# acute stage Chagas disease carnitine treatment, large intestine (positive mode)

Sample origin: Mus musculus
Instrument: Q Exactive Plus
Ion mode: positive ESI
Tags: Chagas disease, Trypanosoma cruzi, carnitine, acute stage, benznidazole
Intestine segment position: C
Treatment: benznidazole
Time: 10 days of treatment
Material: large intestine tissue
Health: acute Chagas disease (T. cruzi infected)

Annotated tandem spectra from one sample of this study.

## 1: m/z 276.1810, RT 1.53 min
60.0815 ... 9.6 = C3H10N+ | 69.0705 ... 11.4 = C5H9+ | 70.0658 ... 17.3 = C4H8N+ | 72.0813 ... 6.6 = C4H10N+ | 84.0449 ... 6.0 = C4H6NO+ | 84.0812 ... 12.9 = C5H10N+ | 85.0288 ... 100.0 = C4H5O2+ | 86.0969 ... 10.3 = C5H12N+ | 103.0393 ... 5.3 = C4H7O3+ | 113.0001 ... 13.9 | 136.9310 ... 5.8 | 154.9413 ... 7.2 | 252.9179 ... 6.1 | 276.1802 ... 55.5 = C13H26NO5+ (precursor)
Assignment: [M+H]+ of CAR 6:0;O, C13H25NO5 (rule-based lipid annotation). Only the carbons, unsaturation and extra oxygens of the chain are known.

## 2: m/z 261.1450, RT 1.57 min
67.0548 ... 7.2 | 70.0657 ... 17.5 | 72.0813 ... 6.5 | 81.0704 ... 9.2 | 84.0448 ... 65.0 = C4H6NO+ | 84.0813 ... 11.7 | 86.0968 ... 100.0 = C5H12N+ | 95.0859 ... 6.4 | 105.0700 ... 6.3 | 130.0500 ... 12.8 = C5H8NO3+ | 132.1019 ... 56.7 = C6H14NO2+ | 198.1125 ... 10.7 = C10H16NO3+ (CH5NO2 lost) | 244.1179 ... 8.8 = C11H18NO5+ (NH3 lost) | 261.1442 ... 17.4 = C11H21N2O5+ (precursor)
Assignment: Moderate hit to gamma-Glutamylleucine, CC(C)CC(NC(=O)CCC(N)C(=O)O)C(=O)O; C11H20N2O5 as [M+H]+. The formula is firmer than the structure.

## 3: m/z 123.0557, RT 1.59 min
53.0392 ... 0.9 = C4H5+ (C2H2N2O lost) | 67.0547 ... 0.7 | 78.0343 ... 3.4 = C5H4N+ (CH3NO lost) | 80.0499 ... 23.1 = C5H6N+ (HNCO lost) | 81.0532 ... 0.7 | 81.0702 ... 1.1 | 95.0495 ... 3.2 | 96.0447 ... 8.8 = C5H6NO+ (HCN lost) | 105.0700 ... 0.9 | 106.0290 ... 1.9 = C6H4NO+ (NH3 lost) | 121.0648 ... 0.7 | 123.0553 ... 100.0 = C6H7N2O+ (precursor)
Assignment: [M+H]+ of Nicotinamide (C6H6N2O); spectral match. NC(=O)c1cccnc1 Ambiguous: Isonicotinamide (NC(=O)c1ccncc1) fits too.

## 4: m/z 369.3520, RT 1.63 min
67.0548 ... 23.7 = C5H7+ | 69.0704 ... 24.4 = C5H9+ | 81.0703 ... 55.5 = C6H9+ | 83.0859 ... 20.1 = C6H11+ | 93.0702 ... 22.9 = C7H9+ | 95.0858 ... 49.0 = C7H11+ | 105.0701 ... 28.5 = C8H9+ | 107.0857 ... 22.9 = C8H11+ | 109.1013 ... 38.2 = C8H13+ | 119.0856 ... 20.1 = C9H11+ | 135.1167 ... 31.4 = C10H15+ | 147.1167 ... 58.3 = C11H15+ | 161.1322 ... 38.0 = C12H17+ | 369.3507 ... 100.0 = C27H45+ (precursor)
Assignment: Level 4: C27H45+.

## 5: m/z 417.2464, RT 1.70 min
60.0450 ... 10.5 = C2H6NO+ | 60.0562 ... 6.7 | 69.0704 ... 6.4 = C5H9+ | 70.0657 ... 51.7 = C4H8N+ | 72.0813 ... 12.0 = C4H10N+ | 84.0447 ... 10.6 = C4H6NO+ | 84.0813 ... 22.3 = C5H10N+ | 86.0968 ... 100.0 = C5H12N+ | 112.0869 ... 6.2 = C5H10N3+ | 116.0709 ... 11.3 = C5H10NO2+ | 129.1023 ... 9.6 = C6H13N2O+ | 158.0918 ... 7.2 | 175.1190 ... 16.4 = C6H15N4O2+ | 417.2446 ... 79.7 = C17H33N6O6+ (precursor)
Assignment: Ion C17H33N6O6+, likely [M+H]+ of C17H32N6O6; structure open. Estimated probability 0.98.

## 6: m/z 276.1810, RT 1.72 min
55.0549 ... 6.4 = C4H7+ | 56.9654 ... 6.9 | 60.0814 ... 7.6 = C3H10N+ | 69.0704 ... 11.7 = C5H9+ | 70.0657 ... 24.6 = C4H8N+ | 81.0705 ... 7.6 = C6H9+ | 84.0448 ... 9.2 = C4H6NO+ | 84.0812 ... 17.1 = C5H10N+ | 85.0288 ... 100.0 = C4H5O2+ | 86.0968 ... 10.9 = C5H12N+ | 95.0857 ... 6.2 = C7H11+ | 113.0000 ... 16.2 | 146.0598 ... 8.6 = C9H8NO+ | 276.1797 ... 54.3 = C13H26NO5+ (precursor)
Assignment: [M+H]+ of CAR 6:0;O, C13H25NO5 (rule-based lipid annotation).

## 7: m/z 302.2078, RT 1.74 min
57.0705 ... 16.4 = C4H9+ | 69.0703 ... 16.6 = C5H9+ | 70.0657 ... 77.0 = C4H8N+ | 72.0813 ... 31.1 = C4H10N+ | 81.0703 ... 22.1 = C6H9+ | 84.0448 ... 27.1 = C4H6NO+ | 84.0812 ... 100.0 = C5H10N+ | 86.0968 ... 56.2 = C5H12N+ | 105.0701 ... 15.8 = C8H9+ | 113.0599 ... 48.7 = C6H9O2+ | 129.1022 ... 91.1 = C6H13N2O+ | 171.1127 ... 19.4 = C8H15N2O2+ | 300.2972 ... 22.7 | 302.2080 ... 28.9 = C14H28N3O4+ (precursor)
Assignment: Ion C14H28N3O4+, likely [M+H]+ of C14H27N3O4; structure open. Estimated probability 0.94.

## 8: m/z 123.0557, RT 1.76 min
53.0392 ... 1.1 = C4H5+ (C2H2N2O lost) | 67.0548 ... 0.7 | 78.0343 ... 4.5 = C5H4N+ (CH3NO lost) | 79.0546 ... 0.8 | 80.0500 ... 26.7 = C5H6N+ (HNCO lost) | 81.0531 ... 1.1 | 81.0703 ... 1.1 | 93.0700 ... 0.6 | 95.0495 ... 3.4 | 96.0447 ... 10.0 = C5H6NO+ (HCN lost) | 105.0701 ... 1.0 | 106.0291 ... 2.0 = C6H4NO+ (NH3 lost) | 123.0553 ... 100.0 = C6H7N2O+ (precursor)
Assignment: Level 2: Nicotinamide | C6H6N2O | [M+H]+ | NC(=O)c1cccnc1

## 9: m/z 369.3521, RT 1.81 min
67.0548 ... 27.3 = C5H7+ | 69.0704 ... 22.7 = C5H9+ | 81.0704 ... 51.8 = C6H9+ | 83.0860 ... 20.3 = C6H11+ | 93.0702 ... 24.1 = C7H9+ | 95.0859 ... 50.3 = C7H11+ | 105.0701 ... 30.9 = C8H9+ | 107.0858 ... 21.5 = C8H11+ | 109.1013 ... 44.8 = C8H13+ | 119.0856 ... 25.1 = C9H11+ | 135.1168 ... 35.2 = C10H15+ | 147.1167 ... 58.5 = C11H15+ | 161.1323 ... 41.4 = C12H17+ | 369.3507 ... 100.0 = C27H45+ (precursor)
Assignment: The ion is best explained as C27H45+.

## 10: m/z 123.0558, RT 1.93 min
53.0393 ... 0.7 = C4H5+ (C2H2N2O lost) | 67.0548 ... 0.8 | 69.9994 ... 1.2 | 78.0343 ... 4.8 = C5H4N+ (CH3NO lost) | 79.0549 ... 0.9 | 80.0500 ... 26.2 = C5H6N+ (HNCO lost) | 81.0534 ... 1.3 | 81.0702 ... 1.3 | 95.0495 ... 3.8 | 96.0447 ... 9.9 = C5H6NO+ (HCN lost) | 105.0702 ... 1.1 | 106.0290 ... 1.8 = C6H4NO+ (NH3 lost) | 121.0650 ... 0.8 | 123.0554 ... 100.0 = C6H7N2O+ (precursor)
Assignment: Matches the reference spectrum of Nicotinamide. Formula C6H6N2O, ion [M+H]+, structure NC(=O)c1cccnc1. Ambiguous: Isonicotinamide (NC(=O)c1ccncc1) fits too.

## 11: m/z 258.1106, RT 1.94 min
55.0549 ... 12.2 = C4H7+ | 57.0706 ... 18.6 = C4H9+ | 70.0657 ... 33.6 = C4H8N+ | 72.0813 ... 18.9 = C4H10N+ | 84.0448 ... 12.5 = C4H6NO+ | 84.0812 ... 34.9 = C5H10N+ | 86.0969 ... 36.8 = C5H12N+ | 104.1073 ... 100.0 = C5H14NO+ | 105.0702 ... 30.2 = C8H9+ | 124.9999 ... 23.4 = C2H6O4P+ | 129.1021 ... 12.1 | 140.0682 ... 13.6 | 256.2630 ... 58.4 | 258.1104 ... 21.4 = C8H21NO6P+ (precursor)
Assignment: Ion formula C8H21NO6P+; adduct and structure open. Estimated probability 0.92.

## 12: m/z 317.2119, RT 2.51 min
55.0550 ... 75.4 = C4H7+ | 83.0496 ... 53.8 = C5H7O+ | 91.0546 ... 28.5 = C7H7+ | 93.0703 ... 28.1 = C7H9+ | 101.0600 ... 91.2 = C5H9O2+ | 111.0443 ... 99.7 = C6H7O2+ | 117.0700 ... 37.3 = C9H9+ | 121.0649 ... 98.9 = C8H9O+ | 129.0548 ... 27.9 = C6H9O3+ | 173.1325 ... 24.0 = C13H17+ | 181.0858 ... 69.5 = C10H13O3+ | 189.1637 ... 33.8 = C14H21+ | 299.2001 ... 25.7 = C20H27O2+ (H2O lost) | 317.2108 ... 100.0 = C20H29O3+ (precursor)
Assignment: Ion formula C20H29O3+; adduct and structure open. Estimated probability 1.00.

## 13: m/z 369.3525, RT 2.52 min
67.0548 ... 31.2 = C5H7+ | 69.0705 ... 25.4 = C5H9+ | 81.0704 ... 57.7 = C6H9+ | 83.0860 ... 23.8 = C6H11+ | 93.0703 ... 30.5 = C7H9+ | 95.0859 ... 55.4 = C7H11+ | 105.0702 ... 32.5 = C8H9+ | 107.0858 ... 25.0 = C8H11+ | 109.1014 ... 44.4 = C8H13+ | 119.0856 ... 25.7 = C9H11+ | 135.1169 ... 36.8 = C10H15+ | 147.1168 ... 53.6 = C11H15+ | 161.1323 ... 41.2 = C12H17+ | 369.3510 ... 100.0 = C27H45+ (precursor)
Assignment: Precursor ion composition C27H45+; no structure assigned.

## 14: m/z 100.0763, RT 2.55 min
55.0550 ... 47.7 = C4H7+ (CH3NO lost) | 56.0502 ... 15.4 = C3H6N+ (C2H4O lost) | 56.9655 ... 5.8 | 57.0706 ... 30.5 = C4H9+ (HNCO lost) | 59.0498 ... 2.0 = C3H7O+ (C2H3N lost) | 59.0610 ... 2.4 | 60.0451 ... 2.3 = C2H6NO+ (C3H4 lost) | 70.0132 ... 2.6 | 72.0814 ... 3.6 = C4H10N+ (CO lost) | 79.0184 ... 3.8 | 82.0656 ... 4.0 = C5H8N+ (H2O lost) | 83.0496 ... 29.7 = C5H7O+ (NH3 lost) | 85.0289 ... 3.4 | 100.0760 ... 100.0 = C5H10NO+ (precursor)
Assignment: Ion formula C5H10NO+; adduct and structure open. Estimated probability 1.00.
Chance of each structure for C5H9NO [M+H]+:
2-methylbut-2-enamide, CC=C(C)C(N)=O, p=0.19
something else, p=0.81

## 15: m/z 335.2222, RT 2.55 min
55.0550 ... 41.4 = C4H7+ | 87.0445 ... 34.3 = C4H7O2+ | 91.0546 ... 69.3 = C7H7+ | 101.0601 ... 54.9 = C5H9O2+ | 105.0702 ... 54.5 = C8H9+ | 111.0441 ... 35.6 = C6H7O2+ | 117.0699 ... 40.5 = C9H9+ | 119.0857 ... 85.0 = C9H11+ | 131.0854 ... 36.7 = C10H11+ | 133.1012 ... 34.8 = C10H13+ | 187.1479 ... 49.2 = C14H19+ | 189.1637 ... 100.0 = C14H21+ | 299.1998 ... 35.3 | 317.2106 ... 59.5 = C20H29O3+ (H2O lost)
Assignment: Ion formula C20H31O4+; adduct and structure open. Estimated probability 1.00.

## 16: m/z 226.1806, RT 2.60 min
55.0550 ... 29.8 = C4H7+ | 57.0706 ... 15.8 = C4H9+ | 67.0548 ... 17.0 = C5H7+ | 69.0705 ... 25.4 = C5H9+ | 81.0704 ... 37.6 = C6H9+ | 83.0860 ... 38.7 = C6H11+ | 93.0703 ... 16.3 = C7H9+ | 95.0859 ... 29.1 = C7H11+ | 97.1015 ... 20.3 = C7H13+ | 107.0858 ... 20.1 = C8H11+ | 163.1480 ... 26.6 = C12H19+ (CH5NO2 lost) | 180.1746 ... 54.2 = C12H22N+ (CH2O2 lost) | 208.1694 ... 17.4 | 226.1799 ... 100.0 = C13H24NO2+ (precursor)
Assignment: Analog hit: FA 13:1;O2 | [M+H-H2O]+ | delta -0.9840 | +HN -O. That gives C13H24NO2+. Suggests O replaced by NH (such as acid to amide). The formula is firmer than the structure.

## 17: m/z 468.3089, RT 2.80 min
60.0815 ... 6.3 = C3H10N+ | 86.0968 ... 28.6 = C5H12N+ | 104.1073 ... 12.1 = C5H14NO+ | 124.9999 ... 19.7 = C2H6O4P+ | 184.0732 ... 100.0 = C5H15NO4P+ | 185.0768 ... 4.8 | 468.3079 ... 5.3 = C22H47NO7P+ (precursor)
Assignment: Fragments are those of a lysophosphatidylcholine. Mass fits LPC 14:0, C22H46NO7P, as [M+H]+.

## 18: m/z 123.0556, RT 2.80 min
53.0393 ... 1.0 = C4H5+ (C2H2N2O lost) | 67.0547 ... 1.0 | 68.0500 ... 0.9 = C4H6N+ (C2HNO lost) | 78.0343 ... 4.1 = C5H4N+ (CH3NO lost) | 79.0548 ... 1.0 | 80.0500 ... 26.5 = C5H6N+ (HNCO lost) | 81.0533 ... 0.9 | 81.0704 ... 2.1 | 83.0607 ... 1.1 | 95.0495 ... 1.6 | 96.0448 ... 11.0 = C5H6NO+ (HCN lost) | 105.0702 ... 1.6 | 106.0290 ... 2.3 = C6H4NO+ (NH3 lost) | 123.0554 ... 100.0 = C6H7N2O+ (precursor)
Assignment: [M+H]+, C6H6N2O, NC(=O)c1cccnc1, Nicotinamide [level 2] Alternative with the same formula: Isonicotinamide (NC(=O)c1ccncc1).

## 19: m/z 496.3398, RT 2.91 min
60.0815 ... 13.0 = C3H10N+ | 71.0735 ... 4.6 | 86.0969 ... 42.0 = C5H12N+ | 98.9845 ... 2.8 | 104.1073 ... 70.8 = C5H14NO+ | 105.1105 ... 2.9 | 124.9999 ... 25.8 = C2H6O4P+ | 184.0733 ... 100.0 = C5H15NO4P+ | 185.0769 ... 4.6 | 478.3289 ... 4.2 = C24H49NO6P+ (H2O lost) | 496.3395 ... 18.7 = C24H51NO7P+ (precursor)
Assignment: [M+H]+ of LPC 16:0, C24H50NO7P (rule-based lipid annotation).

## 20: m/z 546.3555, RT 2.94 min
60.0815 ... 12.6 = C3H10N+ | 71.0735 ... 4.7 | 86.0969 ... 45.1 = C5H12N+ | 87.1002 ... 2.1 | 98.9845 ... 3.6 | 104.1073 ... 66.9 = C5H14NO+ | 105.1106 ... 4.1 | 124.9999 ... 26.9 = C2H6O4P+ | 184.0733 ... 100.0 = C5H15NO4P+ | 185.0768 ... 5.3 | 528.3461 ... 3.6 | 546.3551 ... 17.0 = C28H53NO7P+ (precursor)
Assignment: [M+H]+ of LPC 20:3, C28H52NO7P (rule-based lipid annotation). Double-bond position and branching are not determined.

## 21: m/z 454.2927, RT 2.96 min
57.0342 ... 7.8 = C3H5O+ | 57.0706 ... 42.1 = C4H9+ | 62.0608 ... 42.8 = C2H8NO+ | 71.0861 ... 25.5 = C5H11+ | 81.0705 ... 9.8 = C6H9+ | 85.1017 ... 13.7 = C6H13+ | 95.0860 ... 11.7 = C7H11+ | 98.9846 ... 9.6 = H4O4P+ | 155.0100 ... 8.3 = C3H8O5P+ | 282.2787 ... 8.4 = C18H36NO+ | 283.2820 ... 11.2 | 313.2732 ... 82.6 = C19H37O3+ | 314.2767 ... 100.0 | 315.2791 ... 13.1
Assignment: lysophosphatidylethanolamine; LPE 16:0; C21H44NO7P; [M+H]+.

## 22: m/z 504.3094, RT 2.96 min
55.0550 ... 7.6 = C4H7+ | 60.0815 ... 8.2 = C3H10N+ | 67.0549 ... 8.7 = C5H7+ | 69.0705 ... 8.8 = C5H9+ | 71.0735 ... 19.4 | 81.0704 ... 9.9 = C6H9+ | 86.0969 ... 100.0 = C5H12N+ | 95.0859 ... 7.4 = C7H11+ | 98.9845 ... 10.5 = H4O4P+ | 104.1073 ... 49.5 = C5H14NO+ | 124.9999 ... 40.1 = C2H6O4P+ | 163.0154 ... 19.2 = C5H8O4P+ | 184.0733 ... 21.7 = C5H15NO4P+ | 363.2884 ... 12.8
Assignment: Ion formula C25H47NO7P+; adduct and structure open. Estimated probability 0.91.

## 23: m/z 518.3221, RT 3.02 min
57.0706 ... 3.1 = C4H9+ | 60.0815 ... 9.4 = C3H10N+ | 71.0735 ... 5.4 | 86.0969 ... 35.6 = C5H12N+ | 104.1073 ... 100.0 = C5H14NO+ | 105.1107 ... 2.5 | 124.9999 ... 14.1 | 146.9816 ... 8.0 = C2H5NaO4P+ | 184.0733 ... 48.0 | 313.2737 ... 4.0 = C19H37O3+ | 459.2476 ... 20.6 = C21H41NaO7P+ (C3H9N lost) | 460.2503 ... 4.0 | 502.3281 ... 3.3 | 518.3199 ... 12.3 = C24H50NNaO7P+ (precursor)
Assignment: C24H50NO7P, [M+Na]+: LPC 16:0 or an isomer (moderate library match).

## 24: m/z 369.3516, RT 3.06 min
55.0550 ... 43.3 = C4H7+ | 67.0549 ... 42.8 = C5H7+ | 69.0705 ... 59.0 = C5H9+ | 81.0704 ... 67.6 = C6H9+ | 83.0860 ... 38.6 = C6H11+ | 93.0703 ... 28.5 = C7H9+ | 95.0859 ... 62.1 = C7H11+ | 105.0702 ... 27.1 = C8H9+ | 109.1014 ... 45.0 = C8H13+ | 135.1169 ... 30.7 = C10H15+ | 147.1168 ... 51.9 = C11H15+ | 161.1324 ... 39.9 = C12H17+ | 309.2783 ... 47.9 | 369.3526 ... 100.0 = C27H45+ (precursor)
Assignment: Ion formula C27H45+; adduct and structure open. Likely class: Steroids and steroid derivatives. Estimated probability 1.00.

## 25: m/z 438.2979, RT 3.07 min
55.0550 ... 11.5 | 56.0503 ... 6.4 | 69.0705 ... 11.1 | 83.0862 ... 6.3 = C6H11+ | 84.0813 ... 31.8 = C5H10N+ | 98.9846 ... 10.7 = H4O4P+ | 155.0103 ... 11.3 = C3H8O5P+ | 266.2838 ... 100.0 = C18H36N+ | 267.2875 ... 19.2 | 284.2944 ... 52.1 = C18H38NO+ | 285.2971 ... 10.3 | 420.2877 ... 37.0 = C21H43NO5P+ (H2O lost) | 421.2879 ... 8.6 | 438.2966 ... 64.7 = C21H45NO6P+ (precursor)
Assignment: [M+H]+ of C21H44NO6P. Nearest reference: LPE O-16:1; the fit is partial. The chain is known only by its carbons and double bonds.

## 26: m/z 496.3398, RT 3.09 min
57.0705 ... 3.8 | 60.0815 ... 14.9 = C3H10N+ | 71.0734 ... 4.3 | 71.0861 ... 2.5 | 86.0968 ... 49.3 = C5H12N+ | 98.9845 ... 4.0 = H4O4P+ | 104.1073 ... 97.2 = C5H14NO+ | 105.1106 ... 4.6 | 124.9999 ... 24.8 = C2H6O4P+ | 184.0732 ... 100.0 = C5H15NO4P+ | 185.0768 ... 4.6 | 355.3199 ... 6.9 | 478.3288 ... 7.5 = C24H49NO6P+ (H2O lost) | 496.3394 ... 30.8 = C24H51NO7P+ (precursor)
Assignment: Ion formula C24H51NO7P+; adduct and structure open. Estimated probability 1.00.

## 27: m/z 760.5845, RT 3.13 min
60.0815 ... 5.9 = C3H10N+ | 71.0735 ... 2.9 | 86.0968 ... 29.9 = C5H12N+ | 98.9844 ... 3.0 | 104.1074 ... 2.2 | 124.9999 ... 22.2 = C2H6O4P+ | 184.0732 ... 100.0 = C5H15NO4P+ | 185.0767 ... 4.3
Assignment: Fragments are those of a phosphatidylcholine. Mass fits PC 34:1, C42H82NO8P, as [M+H]+.

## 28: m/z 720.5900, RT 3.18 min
60.0815 ... 5.6 = C3H10N+ | 71.0736 ... 2.8 | 86.0969 ... 27.9 = C5H12N+ | 98.9845 ... 2.7 | 104.1073 ... 2.6 | 124.9999 ... 20.0 = C2H6O4P+ | 184.0733 ... 100.0 = C5H15NO4P+ | 185.0769 ... 6.0
Assignment: Level 3: PC O-32:0 | C40H82NO7P | [M+H]+. Sum composition; the individual chains are not resolved.

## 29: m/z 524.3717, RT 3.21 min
57.0707 ... 5.6 = C4H9+ | 60.0815 ... 14.2 = C3H10N+ | 71.0736 ... 5.6 | 86.0969 ... 47.9 = C5H12N+ | 88.0397 ... 6.2 = C3H6NO2+ | 98.9845 ... 6.1 = H4O4P+ | 104.1073 ... 96.3 = C5H14NO+ | 105.1104 ... 5.4 | 124.9999 ... 30.4 = C2H6O4P+ | 184.0733 ... 100.0 = C5H15NO4P+ | 185.0773 ... 4.8 | 341.3047 ... 10.5 = C21H41O3+ | 506.3600 ... 7.2 = C26H53NO6P+ (H2O lost) | 524.3708 ... 27.3 = C26H55NO7P+ (precursor)
Assignment: Level 3: LPC 18:0 | C26H54NO7P | [M+H]+.

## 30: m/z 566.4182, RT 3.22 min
60.0815 ... 15.1 = C3H10N+ | 71.0735 ... 5.1 | 86.0969 ... 40.3 = C5H12N+ | 87.1002 ... 2.8 | 98.9846 ... 3.6 | 104.1073 ... 100.0 = C5H14NO+ | 105.1106 ... 6.9 | 124.9999 ... 23.3 = C2H6O4P+ | 184.0733 ... 58.8 = C5H15NO4P+ | 185.0770 ... 3.3 | 548.4089 ... 2.7 | 564.4390 ... 7.0 | 566.4175 ... 14.0 = C29H61NO7P+ (precursor)
Assignment: [M+H]+ of LPC 21:0, C29H60NO7P (rule-based lipid annotation). The spectrum gives chain length, not branching or attachment site.

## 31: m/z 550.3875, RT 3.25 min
55.0550 ... 5.6 = C4H7+ | 60.0815 ... 16.7 = C3H10N+ | 62.0607 ... 9.6 = C2H8NO+ | 69.0704 ... 6.2 = C5H9+ | 71.0735 ... 5.6 | 81.0703 ... 5.2 = C6H9+ | 86.0968 ... 53.0 = C5H12N+ | 95.0858 ... 5.8 = C7H11+ | 98.9844 ... 7.7 = H4O4P+ | 104.1073 ... 100.0 = C5H14NO+ | 124.9998 ... 30.0 = C2H6O4P+ | 184.0732 ... 98.8 = C5H15NO4P+ | 409.3667 ... 19.2 | 550.3867 ... 11.4 = C28H57NO7P+ (precursor)
Assignment: Ion formula C28H57NO7P+; adduct and structure open. Likely class: Glycerophospholipids. Estimated probability 1.00.

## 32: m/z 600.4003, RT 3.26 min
57.0707 ... 4.0 = C4H9+ | 60.0814 ... 4.6 = C3H10N+ | 69.0705 ... 4.5 = C5H9+ | 71.0735 ... 4.0 | 81.0703 ... 3.5 | 86.0968 ... 22.5 = C5H12N+ | 95.0859 ... 3.8 | 104.1073 ... 100.0 = C5H14NO+ | 105.1107 ... 4.9 | 146.9816 ... 17.8 = C2H5NaO4P+ | 541.3264 ... 23.5 = C27H51NaO7P+ (C3H9N lost) | 542.3305 ... 6.7 | 543.3406 ... 4.7 | 600.3990 ... 16.6 = C30H60NNaO7P+ (precursor)
Assignment: Lipid LPC 22:1 (C30H60NO7P, [M+Na]+); chains and positions are not fixed. Estimated probability 0.94.

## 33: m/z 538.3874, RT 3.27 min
57.0706 ... 27.7 = C4H9+ | 60.0815 ... 10.1 = C3H10N+ | 62.0607 ... 36.6 = C2H8NO+ | 71.0862 ... 19.9 = C5H11+ | 85.1017 ... 10.0 = C6H13+ | 86.0969 ... 22.7 = C5H12N+ | 95.0860 ... 10.7 = C7H11+ | 98.9845 ... 14.4 = H4O4P+ | 104.1073 ... 81.3 = C5H14NO+ | 124.9998 ... 11.8 = C2H6O4P+ | 184.0732 ... 20.0 = C5H15NO4P+ | 366.3727 ... 13.8 = C24H48NO+ | 397.3669 ... 100.0 = C25H49O3+ | 398.3710 ... 26.5
Assignment: Ion formula C27H57NO7P+; adduct and structure open. Estimated probability 1.00.
